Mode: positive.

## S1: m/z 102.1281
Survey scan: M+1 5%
58.0656 5 C3H8N+ (loss of C3H8)
59.0608 3
60.0812 11 C3H10N+ (loss of C3H6)
72.0808 3 C4H10N+ (loss of C2H6)
74.0603 3
74.0966 7 C4H12N+ (loss of C2H4)
102.1281 100 C6H16N+ precursor
Assignment: Composition C6H16N+; not identified further. Likely class: Organonitrogen compounds. It comes off at 1.1 min. CE 40.

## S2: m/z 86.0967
58.0654 9 C3H8N+ (loss of C2H4)
66.9611 6
71.0732 65
86.0966 100 C5H12N+ precursor
Assignment: Composition C5H12N+; not identified further. Likely class: Organonitrogen compounds. It comes off at 1.1 min. CE 40.
Possible structures (probability): diethyl(methanidylidene)azanium, [CH-]=[N+](CC)CC as [M+H]+ (26%) | n,n,n-trimethylethenaminium, C=C[N+](C)(C)C as [M]+ (9%) | 1-methanidyl-2-methylazetidin-1-ium, [CH2-][NH+]1CCC1C as [M+H]+ (6%) | none of these (59%)

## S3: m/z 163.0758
57.0703 13
89.0598 9
105.0339 100 C7H5O+ (loss of C3H6O)
163.0755 26 C10H11O2+ precursor
Assignment: Composition C10H11O2+; not identified further. It comes off at 1.1 min. CE 40.
Possible structures for C10H10O2 [M+H]+ (probability): Benzoylacetone, CC(=O)CC(=O)c1ccccc1 (48%) | Allyl benzoate, C=CCOC(=O)c1ccccc1 (10%) | none of these (42%)

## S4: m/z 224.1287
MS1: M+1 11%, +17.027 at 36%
58.0655 8 C3H8N+
60.0810 5 C3H10N+
77.0388 2 C6H5+
79.0544 15 C6H7+
91.0545 11 C7H7+
93.0702 43 C7H9+
95.0493 3 C6H7O+
103.0544 2 C8H7+
105.0451 2
119.0493 5 C8H7O+
121.0650 18 C8H9O+
150.0271 5
165.0551 33 C9H9O3+ (loss of C3H9N)
224.1287 100 C12H18NO3+ precursor
Assignment: Composition C12H18NO3+; not identified further. It comes off at 1.1 min. CE 40.
Possible structures for C12H18NO3 [M]+ (probability): tyrosine betaine, C[N+](C)(C)C(Cc1ccc(O)cc1)C(=O)O (10%) | C[N+](C)(C)CC(OC(=O)O)c1ccccc1 (in silico) (5%) | none of these (85%)

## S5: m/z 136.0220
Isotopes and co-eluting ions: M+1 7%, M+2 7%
109.0108 4 C6H5S+ (loss of HCN)
109.0202 1
124.8373 1
136.0220 100 C7H6NS+ precursor
Assignment: Composition C7H6NS+; not identified further. It comes off at 1.2 min. CE 40.

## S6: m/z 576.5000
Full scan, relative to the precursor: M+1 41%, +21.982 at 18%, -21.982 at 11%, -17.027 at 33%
55.0546 22 C4H7+
57.0702 19 C4H9+
67.0545 71 C5H7+
69.0702 15 C5H9+
81.0702 100 C6H9+
83.0854 27 C6H11+
84.0810 48
86.8791 16
93.0701 22 C7H9+
95.0858 92 C7H11+
102.0916 68
107.0857 24 C8H11+
109.1014 32 C8H13+
121.1016 23 C9H13+
123.1172 58 C9H15+
124.0061 19
145.0489 31
182.9305 15
202.1079 68 C9H16NO4+
279.2326 99 C18H31O2+
352.2498 22 C20H34NO4+
559.4735 42 C36H63O4+ (loss of NH3)
Assignment: Ion formula probably C36H66NO4+. It comes off at 1.2 min. CE 40.

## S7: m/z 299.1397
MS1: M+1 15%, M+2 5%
57.0702 1 C4H9+
183.0919 1 C12H11N2+
195.1048 1
197.1073 6 C13H13N2+
198.1157 2 C13H14N2+•
210.0791 2 C13H10N2O+•
211.0880 2 C13H11N2O+ (loss of C4H8O2)
211.1233 9 C14H15N2+ (loss of C3H4O3)
212.1307 8 C14H16N2+•
224.0953 2 C14H12N2O+•
225.1028 16 C14H13N2O+ (loss of C3H6O2)
226.1095 2
239.1186 10 C15H15N2O+ (loss of C2H4O2)
240.1264 7 C15H16N2O+•
254.1182 3 C16H16NO2+ (loss of CH3NO)
255.1145 1 C15H15N2O2+ (loss of C2H4O)
256.1206 1
257.1282 4 C15H17N2O2+ (loss of C2H2O)
271.1445 12 C16H19N2O2+ (loss of CO)
283.1071 1
284.1151 3
299.1394 100 C17H19N2O3+ precursor
Assignment: Composition C17H19N2O3+; not identified further. It comes off at 1.2 min. CE 40.

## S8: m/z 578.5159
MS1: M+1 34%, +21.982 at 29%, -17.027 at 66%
55.0545 49 C4H7+
57.0702 28 C4H9+
67.0544 73 C5H7+
69.0699 57 C5H9+
71.0861 23 C5H11+
79.0545 32 C6H7+
81.0702 100 C6H9+
83.0856 44 C6H11+
93.0700 51 C7H9+
95.0856 81 C7H11+
97.1014 45 C7H13+
107.0856 39 C8H11+
109.1013 39 C8H13+
119.0862 30 C9H11+
121.1015 25 C9H13+
159.0766 43
228.7819 26
304.2166 31
525.4692 31 C36H61O2+ (loss of 2 H2O + NH3)
543.4753 24
560.4775 35
561.4885 66 C36H65O4+ (loss of NH3)
Assignment: Ion formula probably C36H68NO4+. Another ion of the same compound would help confirm this. It comes off at 1.2 min. CE 40.

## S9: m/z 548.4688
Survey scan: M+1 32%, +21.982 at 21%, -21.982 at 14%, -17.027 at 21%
55.0550 20 C4H7+
67.0546 74 C5H7+
69.0701 28 C5H9+
74.0967 86 C4H12N+
79.0544 25 C6H7+
81.0702 87 C6H9+
89.0601 26
93.0704 34 C7H9+
95.0858 100 C7H11+
100.0769 19 C5H10NO+
107.0861 26 C8H11+
109.1015 40 C8H13+
119.0861 23 C9H11+
121.1020 25 C9H13+
133.1023 23 C10H13+
145.1016 22 C11H13+
211.0704 22
251.1998 21
279.2328 47 C18H31O2+
451.3619 22
461.9011 22
513.4377 23
Assignment: Composition C34H62NO4+; not identified further. It comes off at 1.2 min. CE 40.

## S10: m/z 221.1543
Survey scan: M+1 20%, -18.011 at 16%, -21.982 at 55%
67.0547 9 C5H7+
69.0704 9 C5H9+
79.0544 20 C6H7+
81.0702 22 C6H9+
91.0545 52 C7H7+
93.0702 19 C7H9+
95.0859 14 C7H11+
105.0702 86 C8H9+
107.0861 16 C8H11+
109.0654 12 C7H9O+
119.0860 68 C9H11+
121.1019 10 C9H13+
133.0655 11 C9H9O+ (loss of C5H12O)
133.1016 21 C10H13+ (loss of C4H8O2)
147.0810 18 C10H11O+ (loss of C4H10O)
151.0764 15 C9H11O2+ (loss of C5H10)
161.1329 100 C12H17+ (loss of C2H4O2)
165.0917 14 C10H13O2+ (loss of C4H8)
175.1492 14 C13H19+ (loss of CH2O2)
185.1332 11 C14H17+ (loss of 2 H2O)
203.1437 23 C14H19O+ (loss of H2O)
221.1542 74 C14H21O2+ precursor
Assignment: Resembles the [M+H-H2O]+ spectrum of Dihydrojasmonic Acid (CCCCCC1C(=O)CCC1CC(=O)O, m/z 195.1380); the precursor differs by +C2H2. Ion formula C14H21O2+. Likely change: C2H2 more (two carbons and a double bond). The scaffold is a hypothesis. It comes off at 1.2 min. CE 40.

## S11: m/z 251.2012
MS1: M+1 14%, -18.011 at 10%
67.0545 69 C5H7+
77.0388 12 C6H5+
79.0546 23 C6H7+
81.0702 82 C6H9+
93.0702 31 C7H9+
95.0495 29 C6H7O+
95.0858 47 C7H11+
98.9844 25
105.0448 11
107.0858 29 C8H11+
109.1013 23 C8H13+
121.1016 25 C9H13+
123.1170 18 C9H15+
135.1172 23 C10H15+
149.0237 24
152.0622 14
153.0703 13
163.1123 16 C11H15O+ (loss of C5H12O)
215.1800 11 C16H23+ (loss of 2 H2O)
233.0362 13
233.1908 13 C16H25O+ (loss of H2O)
251.2017 100 C16H27O2+ precursor
Assignment: Composition C16H27O2+; not identified further. Likely class: Fatty Acyls. Possibly an in-source product of S9. It comes off at 1.3 min. CE 40.

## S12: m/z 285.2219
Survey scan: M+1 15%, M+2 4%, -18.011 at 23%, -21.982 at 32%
91.0546 3 C7H7+
117.0701 5 C9H9+
129.0702 34 C10H9+
131.0859 21 C10H11+
141.0703 9 C11H9+
143.0860 5 C11H11+
145.1017 14 C11H13+
155.0858 7 C12H11+
157.1016 10 C12H13+
159.0809 10 C11H11O+
169.1018 8 C13H13+
171.1172 8 C13H15+
173.0970 5 C12H13O+
183.1172 11 C14H15+
185.1332 4 C14H17+
197.1330 5 C15H17+ (loss of C5H12O)
201.1284 8 C14H17O+ (loss of C6H12)
201.1629 4
225.0424 4
241.1960 6 C18H25+ (loss of C2H4O)
267.2113 16 C20H27+ (loss of H2O)
285.2215 100 C20H29O+ precursor
Assignment: Composition C20H29O+; not identified further. It comes off at 1.3 min. CE 40.

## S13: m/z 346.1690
109.0650 5 C7H9O+
123.0807 8 C8H11O+
179.1436 100 C12H19O+
346.1691 23 C16H28NO5S+ precursor
Assignment: Composition C16H28NO5S+; not identified further. It comes off at 1.3 min. CE 40.

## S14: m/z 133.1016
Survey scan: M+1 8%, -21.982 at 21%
55.0546 7 C4H7+ (loss of C6H6)
91.0545 38 C7H7+ (loss of C3H6)
105.0701 100 C8H9+ (loss of C2H4)
111.9228 6
131.0861 9
133.1015 98 C10H13+ precursor
Assignment: Composition C10H13+; not identified further. It comes off at 1.3 min. CE 40.

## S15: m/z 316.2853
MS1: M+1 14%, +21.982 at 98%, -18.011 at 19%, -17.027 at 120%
57.0704 44 C4H9+
67.0549 24 C5H7+
69.0703 40 C5H9+
81.0699 100 C6H9+
83.0858 26 C6H11+
84.0811 27
91.0548 27 C7H7+
93.0706 29 C7H9+
95.0858 79 C7H11+
97.1013 28 C7H13+
102.0916 28
107.0858 24 C8H11+
109.1016 47 C8H13+
123.1176 58 C9H15+
133.1022 37 C10H13+
145.0507 31
188.1160 57
202.1082 23
228.1552 33
281.2489 32 C18H33O2+ (loss of H2O + NH3)
299.2585 61 C18H35O3+ (loss of NH3)
304.2368 21
Assignment: Composition C18H38NO3+; not identified further. It comes off at 1.3 min. CE 40.

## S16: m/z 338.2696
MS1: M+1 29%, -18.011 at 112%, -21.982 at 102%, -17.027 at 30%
55.0547 58 C4H7+
57.0704 40 C4H9+
67.0546 57 C5H7+
69.0703 100 C5H9+
71.0858 30 C5H11+
79.0546 29 C6H7+
81.0703 82 C6H9+
83.0857 57 C6H11+
91.0546 38 C7H7+
93.0702 38 C7H9+
95.0859 76 C7H11+
97.1014 49 C7H13+
105.0703 30 C8H9+
107.0858 32 C8H11+
109.1016 34 C8H13+
114.0920 24
121.1014 32 C9H13+
123.1172 38 C9H15+
149.1327 21 C11H17+
303.2319 31 C20H31O2+ (loss of H2O + NH3)
303.3058 23
321.3170 55
Assignment: Composition C20H36NO3+; not identified further. It comes off at 1.3 min. CE 40.

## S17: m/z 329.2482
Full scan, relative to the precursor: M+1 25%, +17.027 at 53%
67.0545 11 C5H7+
79.0545 10 C6H7+
81.0702 13 C6H9+
91.0545 16 C7H7+
93.0701 15 C7H9+
95.0859 10 C7H11+
98.9845 15
105.0702 15 C8H9+
107.0858 9 C8H11+
117.0702 14 C9H9+
119.0860 13 C9H11+
121.1016 8 C9H13+
131.0860 19 C10H11+
133.1015 12 C10H13+
135.1173 5 C10H15+
143.0857 5 C11H11+
145.1015 12 C11H13+
147.1174 5 C11H15+
159.1176 10 C12H15+
173.1332 8 C13H17+
311.2366 6
329.2472 100 C22H33O2+ precursor
Assignment: FA 22:6, C22H32O2, [M+H]+ (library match). Double-bond position and branching are not determined. Compound class: fatty acid. It comes off at 1.3 min. CE 40.

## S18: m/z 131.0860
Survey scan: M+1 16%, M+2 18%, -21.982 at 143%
73.0652 2
91.0545 43 C7H7+ (loss of C3H4)
115.0548 3 C9H7+ (loss of CH4)
116.0625 10 C9H8+•
129.0703 7
131.0859 100 C10H11+ precursor
Assignment: Composition C10H11+; not identified further. Likely class: Benzene and substituted derivatives. It comes off at 1.3 min. CE 40.

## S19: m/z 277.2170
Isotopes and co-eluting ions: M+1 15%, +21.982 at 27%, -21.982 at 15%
55.0547 8 C4H7+
67.0545 16 C5H7+
69.0702 9 C5H9+
79.0545 27 C6H7+
81.0701 24 C6H9+
91.0545 12 C7H7+
93.0702 37 C7H9+
95.0859 19 C7H11+
105.0702 13 C8H9+
107.0857 27 C8H11+
109.1016 11 C8H13+
119.0857 14 C9H11+
121.1016 21 C9H13+
123.1168 5 C9H15+
133.1017 10 C10H13+
135.1172 22 C10H15+
147.1173 9 C11H15+
149.1324 11 C11H17+
217.1958 6 C16H25+ (loss of C2H4O2)
221.0817 18
259.2051 6
277.2168 100 C18H29O2+ precursor
Assignment: Composition C18H29O2+; not identified further. It comes off at 1.3 min. CE 40.

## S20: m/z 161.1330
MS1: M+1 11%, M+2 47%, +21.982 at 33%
55.0546 3 C4H7+
67.0545 8 C5H7+ (loss of C7H10)
69.0701 4 C5H9+ (loss of C7H8)
79.0543 10 C6H7+ (loss of C6H10)
81.0701 10 C6H9+ (loss of C6H8)
91.0545 68 C7H7+ (loss of C5H10)
93.0702 8 C7H9+ (loss of C5H8)
95.0858 7 C7H11+ (loss of C5H6)
105.0702 80 C8H9+ (loss of C4H8)
117.0702 25 C9H9+ (loss of C3H8)
119.0859 63 C9H11+ (loss of C3H6)
128.0625 6
131.0857 4 C10H11+ (loss of C2H6)
133.0652 9
133.1016 34 C10H13+ (loss of C2H4)
143.0860 11
161.1328 100 C12H17+ precursor
Assignment: Composition C12H17+; not identified further. It comes off at 1.3 min. CE 40.

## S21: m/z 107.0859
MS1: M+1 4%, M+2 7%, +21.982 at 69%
53.0390 10 C4H5+ (loss of C4H6)
79.0545 96 C6H7+ (loss of C2H4)
91.0545 98 C7H7+ (loss of CH4)
95.0496 14
105.0449 19
105.0704 47
107.0859 100 C8H11+ precursor
Assignment: Composition C8H11+; not identified further. It comes off at 1.3 min. CE 40.

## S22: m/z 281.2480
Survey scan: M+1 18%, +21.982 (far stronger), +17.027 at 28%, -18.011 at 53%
55.0546 36 C4H7+
57.0703 63 C4H9+
67.0545 49 C5H7+
69.0701 68 C5H9+
71.0857 30 C5H11+
73.0470 28
81.0702 89 C6H9+
83.0857 59 C6H11+
93.0700 30 C7H9+
95.0858 100 C7H11+
97.1017 37 C7H13+
107.0857 21 C8H11+
109.1015 57 C8H13+
121.1017 23 C9H13+
123.1172 28 C9H15+
193.1226 60
235.1697 74
245.2265 29 C18H29+ (loss of 2 H2O)
263.1643 73
263.2349 29
266.9995 62
281.2498 25 C18H33O2+ precursor
Assignment: Composition C18H33O2+; not identified further. It comes off at 1.3 min. CE 40.

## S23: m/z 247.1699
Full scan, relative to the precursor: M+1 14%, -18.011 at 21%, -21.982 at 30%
67.0545 7 C5H7+
79.0546 8 C6H7+
81.0700 12 C6H9+
91.0543 19 C7H7+
93.0704 13 C7H9+
95.0859 11 C7H11+
105.0703 18 C8H9+
107.0860 11 C8H11+
117.0704 12 C9H9+
119.0857 14 C9H11+
121.1013 8 C9H13+
131.0858 18 C10H11+
133.1016 14 C10H13+
145.1017 22 C11H13+
159.1172 10 C12H15+ (loss of C4H8O2)
183.1177 6 C14H15+ (loss of C2H8O2)
185.1331 8 C14H17+ (loss of C2H6O2)
187.1484 31 C14H19+ (loss of C2H4O2)
211.1497 10 C16H19+ (loss of 2 H2O)
225.0428 16
229.1596 16 C16H21O+ (loss of H2O)
247.1701 100 C16H23O2+ precursor
Assignment: Composition C16H23O2+; not identified further. It comes off at 1.3 min. CE 40.

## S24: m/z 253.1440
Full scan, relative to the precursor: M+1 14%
57.0702 5 C4H9+
67.0545 5 C5H7+
69.0702 5 C5H9+
81.0702 7 C6H9+
95.0857 8 C7H11+
109.0650 7 C7H9O+
109.1015 4 C8H13+
135.0809 5 C9H11O+
151.0757 10 C9H11O2+
193.1229 100 C12H17O2+ (loss of C2H4O2)
253.1428 12 C14H21O4+ precursor
Assignment: Composition C14H21O4+; not identified further. It comes off at 1.3 min. CE 40.

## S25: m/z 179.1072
67.0545 6 C5H7+
79.0545 10 C6H7+
81.0702 13 C6H9+ (loss of C5H6O2)
91.0545 33 C7H7+ (loss of C4H8O2)
93.0701 8 C7H9+ (loss of C4H6O2)
95.0859 14 C7H11+ (loss of C4H4O2)
105.0703 35 C8H9+ (loss of C3H6O2)
109.0655 13 C7H9O+ (loss of C4H6O)
109.1013 9 C8H13+ (loss of C3H2O2)
117.0700 7 C9H9+ (loss of C2H6O2)
119.0859 100 C9H11+ (loss of C2H4O2)
121.1015 6 C9H13+ (loss of C2H2O2)
123.0805 18 C8H11O+ (loss of C3H4O)
133.1016 40 C10H13+ (loss of CH2O2)
135.1172 4 C10H15+ (loss of CO2)
137.0966 8 C9H13O+ (loss of C2H2O)
143.0859 8 C11H11+ (loss of 2 H2O)
161.0967 25 C11H13O+ (loss of H2O)
161.1329 14
179.1070 29 C11H15O2+ precursor
Assignment: Composition C11H15O2+; not identified further. It comes off at 1.3 min. CE 40.

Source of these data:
Instrument: Thermo Q Exactive HF-X Orbitrap
Sample metadata: method: positive ion data-dependent MS/MS; run type: pooled QC; material: Blood (serum); chromatography: HILIC; SeQuant ZIC- pHILIC (150 x 2.1mm,5um)
Study: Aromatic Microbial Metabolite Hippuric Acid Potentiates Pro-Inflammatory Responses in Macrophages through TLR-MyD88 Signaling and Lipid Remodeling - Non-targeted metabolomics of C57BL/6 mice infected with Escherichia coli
